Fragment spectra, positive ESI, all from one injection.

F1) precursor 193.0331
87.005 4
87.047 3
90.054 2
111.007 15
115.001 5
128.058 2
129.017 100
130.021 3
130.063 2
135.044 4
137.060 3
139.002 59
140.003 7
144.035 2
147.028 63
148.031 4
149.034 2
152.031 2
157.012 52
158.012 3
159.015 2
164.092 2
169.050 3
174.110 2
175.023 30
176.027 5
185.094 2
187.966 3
[M+H]+, C6H8O7, O=C(O)CC(O)(CC(=O)O)C(=O)O, Citric acid [level 2] Stereochemistry is not determined. Class: Carboxylic acids and derivatives. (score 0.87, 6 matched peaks). Retention time: 22 s.
Fragment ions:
m/z 111.007 C5H3O3+ (CH6O4 lost)
m/z 129.017 C5H5O4+ (CH2O2 + H2O lost)
m/z 147.028 C5H7O5+ (CH2O2 lost)
m/z 157.012 C6H5O5+ (2 H2O lost)
m/z 175.023 C6H7O6+ (H2O lost)

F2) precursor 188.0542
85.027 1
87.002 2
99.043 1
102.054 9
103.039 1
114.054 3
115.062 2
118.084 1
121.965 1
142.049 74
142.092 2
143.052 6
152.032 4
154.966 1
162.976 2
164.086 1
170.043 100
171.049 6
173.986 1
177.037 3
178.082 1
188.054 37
Composition C7H10NO5+; not identified further. Likely class: Carboxylic acids and derivatives. Confidence 1.00. Retention time: 25 s.
Fragment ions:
m/z 102.054 C4H8NO2+ (C3H2O3 lost)
m/z 142.049 C6H8NO3+ (CH2O2 lost)
m/z 170.043 C7H8NO4+ (H2O lost)
m/z 188.054 C7H10NO5+ precursor
Structure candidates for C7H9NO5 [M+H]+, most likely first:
Macpca, O=C(O)CC(=O)NC1(C(=O)O)CC1: 25%
none of these: 75%

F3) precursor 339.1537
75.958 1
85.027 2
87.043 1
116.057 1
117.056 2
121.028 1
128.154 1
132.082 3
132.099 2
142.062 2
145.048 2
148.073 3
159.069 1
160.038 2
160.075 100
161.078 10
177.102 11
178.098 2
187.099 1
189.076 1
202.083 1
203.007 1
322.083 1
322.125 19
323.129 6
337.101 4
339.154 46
Likely formula C16H22N2O6 ([M+H]+, ion C16H23N2O6+). Confidence 0.98. Retention time: 29 s.
Fragment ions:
m/z 160.075 C10H10NO+
m/z 177.102 C10H13N2O+
m/z 322.125 C16H20NO6+ (NH3 lost)
m/z 339.154 C16H23N2O6+ precursor
Structure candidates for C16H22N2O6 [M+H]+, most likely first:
NCCc1c[nH]c2ccc(OC3OC(CO)C(O)C(O)C3O)cc12 (in silico): 9%
NCCc1cn(C2CC(O)C(O)C(O)(CO)O2)c2ccc(O)cc12: 3%
NCCc1c[nH]c2cc(OC3OC(CO)C(O)C(O)C3O)ccc12 (in silico): 3%
none of these: 85%

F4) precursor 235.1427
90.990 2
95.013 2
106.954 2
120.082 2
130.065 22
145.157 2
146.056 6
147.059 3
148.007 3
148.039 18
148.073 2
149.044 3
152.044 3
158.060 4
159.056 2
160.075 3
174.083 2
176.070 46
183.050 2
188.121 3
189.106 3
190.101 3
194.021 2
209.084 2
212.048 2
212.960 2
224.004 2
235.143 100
Composition C13H19N2O2+; not identified further. Confidence 0.93. Retention time: 30 s.
Fragment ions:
m/z 95.013 C5H3O2+
m/z 148.039 C8H6NO2+ (C5H13N lost)
m/z 160.075 C10H10NO+ (C3H9NO lost)
m/z 176.070 C10H10NO2+ (C3H9N lost)
m/z 235.143 C13H19N2O2+ precursor

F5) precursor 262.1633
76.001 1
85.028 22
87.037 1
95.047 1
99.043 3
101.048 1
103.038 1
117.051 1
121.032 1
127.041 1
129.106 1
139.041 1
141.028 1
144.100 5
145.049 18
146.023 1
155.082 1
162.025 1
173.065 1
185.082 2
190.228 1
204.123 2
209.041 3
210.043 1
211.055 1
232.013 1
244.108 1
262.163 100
CAR 5:0;O, C12H23NO5, [M+H]+; acylcarnitine by its class-specific fragments. The places of the oxygens and of any double bond are not determined. Retention time: 39 s.
Fragment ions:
m/z 85.028 C4H5O2+
m/z 99.043 C5H7O2+
m/z 103.038 C4H7O3+
m/z 144.100 C7H14NO2+
m/z 145.049 C6H9O4+
m/z 204.123 C9H18NO4+ (C3H6O lost)
m/z 262.163 C12H24NO5+ precursor

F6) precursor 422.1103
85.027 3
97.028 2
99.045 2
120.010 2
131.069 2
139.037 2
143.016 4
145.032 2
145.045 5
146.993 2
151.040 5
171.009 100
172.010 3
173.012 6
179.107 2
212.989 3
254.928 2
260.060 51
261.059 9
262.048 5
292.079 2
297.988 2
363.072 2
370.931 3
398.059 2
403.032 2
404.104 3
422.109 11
Likely formula C16H23NO10S ([M+H]+, ion C16H24NO10S+). Confidence 0.90. Retention time: 39 s.
Fragment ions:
m/z 143.016 C6H7O2S+
m/z 171.009 C7H7O3S+
m/z 260.060 C6H14NO10+
m/z 261.059 C10H13O8+
m/z 422.109 C16H24NO10S+ precursor

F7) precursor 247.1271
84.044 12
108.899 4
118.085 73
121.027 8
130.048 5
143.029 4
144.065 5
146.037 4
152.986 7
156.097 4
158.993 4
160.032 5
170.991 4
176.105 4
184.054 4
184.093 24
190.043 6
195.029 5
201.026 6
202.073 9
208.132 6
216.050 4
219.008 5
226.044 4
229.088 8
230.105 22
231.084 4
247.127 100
Likely formula C10H18N2O5 ([M+H]+, ion C10H19N2O5+). Likely class: Carboxylic acids and derivatives. Confidence 0.90. Retention time: 44 s.
Fragment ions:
m/z 84.044 C4H6NO+
m/z 118.085 C5H12NO2+
m/z 121.027 C7H5O2+
m/z 144.065 C6H10NO3+
m/z 247.127 C10H19N2O5+ precursor
Structure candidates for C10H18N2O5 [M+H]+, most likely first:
gamma-glutamylvaline, CC(C)C(NC(=O)CCC(N)C(=O)O)C(=O)O: 38%
2-amino-5-[[(1S)-1-carboxybutyl]amino]-5-oxopentanoic acid, CCCC(NC(=O)CCC(N)C(=O)O)C(=O)O: 16%
none of these: 46%

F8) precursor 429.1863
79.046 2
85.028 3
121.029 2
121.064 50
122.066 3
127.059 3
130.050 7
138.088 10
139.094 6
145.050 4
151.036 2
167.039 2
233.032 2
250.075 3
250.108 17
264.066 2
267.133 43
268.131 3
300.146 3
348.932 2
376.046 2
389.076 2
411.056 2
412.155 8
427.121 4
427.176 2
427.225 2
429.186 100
Likely formula C19H28N2O9 ([M+H]+, ion C19H29N2O9+). Confidence 0.94. Retention time: 57 s.
Fragment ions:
m/z 85.028 C4H5O2+
m/z 121.064 C8H9O+
m/z 130.050 C5H8NO3+
m/z 250.108 C16H14N2O+•
m/z 267.133 C13H19N2O4+
m/z 268.131 C17H18NO2+
m/z 412.155 C19H26NO9+ (NH3 lost)
m/z 429.186 C19H29N2O9+ precursor
Structure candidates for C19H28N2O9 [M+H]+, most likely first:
NC(CCC(=O)NCCc1ccc(OC2OC(CO)C(O)C(O)C2O)cc1)C(=O)O (in silico): 18%
NC(=O)CCC(NCCc1ccc(OC2OC(CO)C(O)C(O)C2O)cc1)C(=O)O (in silico): 4%
none of these: 78%

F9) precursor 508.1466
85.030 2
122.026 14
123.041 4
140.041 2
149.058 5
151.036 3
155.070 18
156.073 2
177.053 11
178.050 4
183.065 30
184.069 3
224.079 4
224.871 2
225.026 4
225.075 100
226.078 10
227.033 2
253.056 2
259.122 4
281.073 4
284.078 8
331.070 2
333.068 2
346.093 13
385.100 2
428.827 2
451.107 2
Likely formula C20H29NO12S ([M+H]+, ion C20H30NO12S+). Confidence 0.94. Retention time: 57 s.
Fragment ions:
m/z 122.026 C3H8NO2S+
m/z 149.058 C9H9O2+
m/z 155.070 C8H11O3+
m/z 177.053 C10H9O3+
m/z 225.075 C11H13O5+
m/z 284.078 C9H18NO7S+
m/z 346.093 C14H20NO7S+
Structure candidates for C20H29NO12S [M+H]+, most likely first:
COc1cc(C(CC(=O)O)SCC(N)C(=O)OC2OC(CO)C(O)C(O)C2O)cc(OC)c1O (in silico): 11%
COc1cc(C(CC(=O)OC2OC(CO)C(O)C(O)C2O)SCC(N)C(=O)O)cc(OC)c1O (in silico): 3%
none of these: 86%

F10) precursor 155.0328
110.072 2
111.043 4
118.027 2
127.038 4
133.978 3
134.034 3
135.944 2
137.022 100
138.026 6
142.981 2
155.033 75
Likely formula C7H6O4 ([M+H]+, ion C7H7O4+). Likely class: Benzene and substituted derivatives. Confidence 0.99. Retention time: 63 s.
Fragment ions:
m/z 111.043 C6H7O2+ (CO2 lost)
m/z 137.022 C7H5O3+ (H2O lost)
m/z 155.033 C7H7O4+ precursor
Structure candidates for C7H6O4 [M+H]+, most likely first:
2,5-dihydroxybenzoic acid, O=C(O)c1cc(O)ccc1O: 24%
2,3-Dihydroxybenzoic acid, O=C(O)c1cccc(O)c1O: 6%
2,4-Dihydroxybenzoic acid, O=C(O)c1ccc(O)cc1O: 6%
none of these: 64%

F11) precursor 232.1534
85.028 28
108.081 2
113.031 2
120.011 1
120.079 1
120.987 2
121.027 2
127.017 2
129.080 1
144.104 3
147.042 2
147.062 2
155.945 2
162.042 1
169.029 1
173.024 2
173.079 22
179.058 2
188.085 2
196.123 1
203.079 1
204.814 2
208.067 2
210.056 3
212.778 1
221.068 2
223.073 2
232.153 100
Composition C11H22NO4+; not identified further. Confidence 1.00. Retention time: 68 s.
Fragment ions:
m/z 85.028 C4H5O2+
m/z 108.081 C7H10N+
m/z 121.027 C7H5O2+
m/z 173.079 C8H13O4+ (C3H9N lost)
m/z 232.153 C11H22NO4+ precursor

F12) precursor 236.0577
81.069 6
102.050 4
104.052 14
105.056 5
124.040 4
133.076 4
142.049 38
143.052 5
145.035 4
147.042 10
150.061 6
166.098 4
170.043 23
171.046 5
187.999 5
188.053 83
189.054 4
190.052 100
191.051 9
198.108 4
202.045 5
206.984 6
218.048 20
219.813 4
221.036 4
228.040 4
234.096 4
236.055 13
Likely formula C8H13NO5S ([M+H]+, ion C8H14NO5S+). Likely class: Carboxylic acids and derivatives. Confidence 0.93. Retention time: 75 s.
Fragment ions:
m/z 81.069 C6H9+
m/z 104.052 C4H10NS+
m/z 142.049 C6H8NO3+ (C2H6O2S lost)
m/z 170.043 C7H8NO4+ (CH6OS lost)
m/z 187.999 C6H6NO4S+ (C2H8O lost)
m/z 188.053 C7H10NO5+ (CH4S lost)
m/z 190.052 C7H12NO3S+ (CH2O2 lost)
m/z 218.048 C8H12NO4S+ (H2O lost)
m/z 236.055 C8H14NO5S+ precursor
Structure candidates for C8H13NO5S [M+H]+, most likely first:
2-[(2-carboxyacetyl)amino]-4-methylsulfanylbutanoic acid, CSCCC(NC(=O)CC(=O)O)C(=O)O (in silico): 14%
CSCC(NC(=O)C(C)C(=O)O)C(=O)O: 3%
none of these: 83%

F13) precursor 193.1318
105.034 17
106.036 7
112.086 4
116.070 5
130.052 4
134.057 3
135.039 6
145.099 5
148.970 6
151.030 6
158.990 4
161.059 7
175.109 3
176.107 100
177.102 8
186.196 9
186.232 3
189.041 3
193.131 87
Likely formula C11H16N2O ([M+H]+, ion C11H17N2O+). Confidence 0.90. Retention time: 76 s.
Fragment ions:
m/z 176.107 C11H14NO+ (NH3 lost)
m/z 177.102 C10H13N2O+ (CH4 lost)
m/z 193.131 C11H17N2O+ precursor
Structure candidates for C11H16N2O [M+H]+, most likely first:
Aminobutyl benzamide, NCCCCNC(=O)c1ccccc1: 38%
none of these: 62%

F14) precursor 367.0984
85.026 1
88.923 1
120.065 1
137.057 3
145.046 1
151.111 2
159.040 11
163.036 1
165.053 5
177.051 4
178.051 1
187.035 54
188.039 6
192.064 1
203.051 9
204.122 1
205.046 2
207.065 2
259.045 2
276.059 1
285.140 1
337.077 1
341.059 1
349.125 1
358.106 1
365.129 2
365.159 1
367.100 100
Likely formula C15H20O9 ([M+Na]+, ion C15H20NaO9+). Confidence 0.94. Retention time: 87 s.
Fragment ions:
m/z 137.057 C6H10NaO2+
m/z 159.040 C8H8NaO2+
m/z 165.053 C9H9O3+
m/z 177.051 C8H10NaO3+
m/z 187.035 C9H8NaO3+
m/z 203.051 C6H12NaO6+
m/z 205.046 C9H10NaO4+
m/z 367.100 C15H20NaO9+ precursor

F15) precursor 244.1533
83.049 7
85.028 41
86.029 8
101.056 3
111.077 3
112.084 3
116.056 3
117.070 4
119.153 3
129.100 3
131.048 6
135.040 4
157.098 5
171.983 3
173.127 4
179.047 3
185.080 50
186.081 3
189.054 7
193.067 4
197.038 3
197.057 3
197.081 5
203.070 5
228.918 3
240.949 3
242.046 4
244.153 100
Composition C12H22NO4+; not identified further. Confidence 0.99. Retention time: 88 s.
Fragment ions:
m/z 83.049 C5H7O+
m/z 85.028 C4H5O2+
m/z 131.048 C9H7O+
m/z 185.080 C9H13O4+ (C3H9N lost)
m/z 244.153 C12H22NO4+ precursor

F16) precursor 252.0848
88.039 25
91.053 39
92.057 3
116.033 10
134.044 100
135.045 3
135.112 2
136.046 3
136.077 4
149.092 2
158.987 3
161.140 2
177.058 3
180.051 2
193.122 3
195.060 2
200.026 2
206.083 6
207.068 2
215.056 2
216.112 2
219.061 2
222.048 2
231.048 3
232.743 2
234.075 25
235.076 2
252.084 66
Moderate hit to Phenylacetylaspartic acid, O=C(O)CC(NC(=O)Cc1ccccc1)C(=O)O; C12H13NO5 as [M+H]+. The formula is firmer than the structure. Belongs to Organic acids and derivatives / Carboxylic acids and derivatives. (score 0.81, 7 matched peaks). Retention time: 104 s.
Fragment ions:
m/z 88.039 C3H6NO2+
m/z 91.053 C7H7+
m/z 116.033 C4H6NO3+
m/z 134.044 C4H8NO4+
m/z 234.075 C12H12NO4+ (H2O lost)
m/z 252.084 C12H14NO5+ precursor

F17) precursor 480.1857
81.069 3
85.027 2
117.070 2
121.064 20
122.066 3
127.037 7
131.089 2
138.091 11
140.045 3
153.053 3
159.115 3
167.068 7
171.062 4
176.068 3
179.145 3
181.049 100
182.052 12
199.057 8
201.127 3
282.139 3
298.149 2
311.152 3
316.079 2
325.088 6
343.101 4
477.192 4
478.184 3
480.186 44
Likely formula C23H29NO10 ([M+H]+, ion C23H30NO10+). Likely class: Tannins. Confidence 0.95. Retention time: 107 s.
Fragment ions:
m/z 121.064 C8H9O+
m/z 127.037 C6H7O3+
m/z 138.091 C8H12NO+
m/z 167.068 C9H11O3+
m/z 181.049 C9H9O4+
m/z 325.088 C15H17O8+
m/z 343.101 C15H19O9+
Structure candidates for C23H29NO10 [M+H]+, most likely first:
COc1cc(C(=O)OCC2OC(Oc3ccc(CCN)cc3)C(O)C(O)C2O)cc(OC)c1O (in silico): 22%
none of these: 78%

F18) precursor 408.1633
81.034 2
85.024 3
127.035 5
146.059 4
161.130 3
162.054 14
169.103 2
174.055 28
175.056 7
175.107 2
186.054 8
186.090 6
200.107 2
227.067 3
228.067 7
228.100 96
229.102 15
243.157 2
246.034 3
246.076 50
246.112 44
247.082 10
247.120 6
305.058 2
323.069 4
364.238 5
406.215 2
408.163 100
Likely formula C20H25NO8 ([M+H]+, ion C20H26NO8+). Confidence 0.92. Retention time: 114 s.
Fragment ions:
m/z 162.054 C9H8NO2+
m/z 186.054 C11H8NO2+
m/z 186.090 C12H12NO+
m/z 228.100 C14H14NO2+
m/z 246.076 C13H12NO4+
m/z 246.112 C14H16NO3+
m/z 408.163 C20H26NO8+ precursor

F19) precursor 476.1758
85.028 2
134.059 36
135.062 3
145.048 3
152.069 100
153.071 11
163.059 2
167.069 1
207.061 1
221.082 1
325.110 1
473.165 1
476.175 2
Composition C20H30NO12+; not identified further. Likely class: Benzene and substituted derivatives. Confidence 1.00. Retention time: 115 s.
Fragment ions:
m/z 134.059 C8H8NO+
m/z 152.069 C8H10NO2+
m/z 476.175 C20H30NO12+ precursor

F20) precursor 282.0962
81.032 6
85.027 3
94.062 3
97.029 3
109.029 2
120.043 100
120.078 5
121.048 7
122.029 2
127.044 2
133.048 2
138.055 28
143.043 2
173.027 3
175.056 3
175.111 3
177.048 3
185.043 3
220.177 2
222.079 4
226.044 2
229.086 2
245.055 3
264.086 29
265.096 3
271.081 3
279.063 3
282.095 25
Composition C13H16NO6+; not identified further. Confidence 1.00. Retention time: 119 s.
Fragment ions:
m/z 81.032 C5H5O+
m/z 120.043 C7H6NO+
m/z 138.055 C7H8NO2+
m/z 264.086 C13H14NO5+ (H2O lost)
m/z 282.095 C13H16NO6+ precursor

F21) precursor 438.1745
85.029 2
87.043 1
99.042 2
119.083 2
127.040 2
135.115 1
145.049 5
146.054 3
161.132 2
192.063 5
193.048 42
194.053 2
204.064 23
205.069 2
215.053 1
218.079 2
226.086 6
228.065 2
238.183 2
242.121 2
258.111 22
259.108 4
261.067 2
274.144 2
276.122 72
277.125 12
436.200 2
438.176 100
Likely formula C21H27NO9 ([M+H]+, ion C21H28NO9+). Likely class: Quinolines and derivatives. Confidence 0.93. Retention time: 122 s.
Fragment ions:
m/z 145.049 C6H9O4+
m/z 192.063 C10H10NO3+
m/z 193.048 C10H9O4+
m/z 204.064 C11H10NO3+
m/z 226.086 C14H12NO2+
m/z 258.111 C15H16NO3+
m/z 276.122 C15H18NO4+
m/z 438.176 C21H28NO9+ precursor

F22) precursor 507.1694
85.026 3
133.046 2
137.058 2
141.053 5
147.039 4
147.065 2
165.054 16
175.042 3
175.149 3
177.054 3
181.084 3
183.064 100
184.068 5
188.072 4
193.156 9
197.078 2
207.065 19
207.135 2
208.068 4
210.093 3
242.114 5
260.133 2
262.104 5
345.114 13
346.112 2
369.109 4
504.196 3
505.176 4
Likely formula C21H30O14 ([M+H]+, ion C21H31O14+). Likely class: Organooxygen compounds. Confidence 0.95. Retention time: 123 s.
Fragment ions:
m/z 141.053 C7H9O3+
m/z 165.054 C9H9O3+
m/z 183.064 C9H11O4+
m/z 207.065 C11H11O4+
m/z 345.114 C15H21O9+

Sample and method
Species: Citrus sinensis
Acquired on: maXis 4G
Preparation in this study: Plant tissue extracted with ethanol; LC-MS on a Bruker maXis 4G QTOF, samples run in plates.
Hlb disease rating: 3
Material: Roots
Strain: Temple
Genotype: rootstock: Cleopatra Mandarin
Dataset: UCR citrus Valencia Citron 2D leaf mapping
